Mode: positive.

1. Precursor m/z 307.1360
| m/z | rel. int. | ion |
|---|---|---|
| 84.9596 | 6 |  |
| 87.0441 | 100 | C4H7O2+ |
| 234.0139 | 6 |  |
| 237.8545 | 6 |  |
| 257.0990 | 58 |  |
| 261.0649 | 6 |  |
| 274.0956 | 8 |  |
| 275.1102 | 52 | C10H20NaO7+ (loss of CH4O) |
| 289.1256 | 26 | C11H22NaO7+ (loss of H2O) |
| 307.1361 | 51 | precursor |
Annotation?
The ion is C11H24NaO8+. This ion alone may not settle the call. Confidence 0.96. Eluted at 72 s.

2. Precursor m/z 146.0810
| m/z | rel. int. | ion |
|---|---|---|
| 59.0495 | 6 | C3H7O+ (loss of C3H5NO2) |
| 69.0338 | 3 |  |
| 71.0493 | 3 |  |
| 86.0601 | 100 | C4H8NO+ (loss of C2H4O2) |
| 87.0634 | 3 |  |
| 99.0440 | 8 | C5H7O2+ (loss of CH5NO) |
| 101.0597 | 15 | C5H9O2+ (loss of CH3NO) |
| 114.0549 | 23 | C5H8NO2+ (loss of CH4O) |
| 122.0192 | 12 |  |
| 124.0150 | 5 |  |
Which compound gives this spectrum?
Likely formula C6H11NO3 ([M+H]+, ion C6H12NO3+). Confidence 0.93. Eluted at 38 s.

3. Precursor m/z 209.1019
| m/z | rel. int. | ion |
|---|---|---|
| 59.0496 | 21 | C3H7O+ (loss of C5H10O5) |
| 77.0600 | 9 | C3H9O2+ (loss of C5H8O4) |
| 84.9599 | 10 |  |
| 87.0441 | 100 | C4H7O2+ (loss of C4H10O4) |
| 89.0597 | 26 | C4H9O2+ (loss of C4H8O4) |
| 103.0390 | 67 | C4H7O3+ (loss of C4H10O3) |
| 103.0754 | 10 | C5H11O2+ (loss of C3H6O4) |
| 163.0965 | 17 | C7H15O4+ (loss of CH2O2) |
| 175.0965 | 21 |  |
| 186.0612 | 14 |  |
Best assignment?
The ion is C8H17O6+. Confidence 0.99. Eluted at 32 s.

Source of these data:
Source given for the study: environmental samples
MS platform: Q Exactive
Study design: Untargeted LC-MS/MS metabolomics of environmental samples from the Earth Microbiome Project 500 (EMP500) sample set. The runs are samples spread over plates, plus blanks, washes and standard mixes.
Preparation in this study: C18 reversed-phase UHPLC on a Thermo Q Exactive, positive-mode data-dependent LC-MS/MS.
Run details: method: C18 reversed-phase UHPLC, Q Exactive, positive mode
Project: EMP 500 Metabolomics
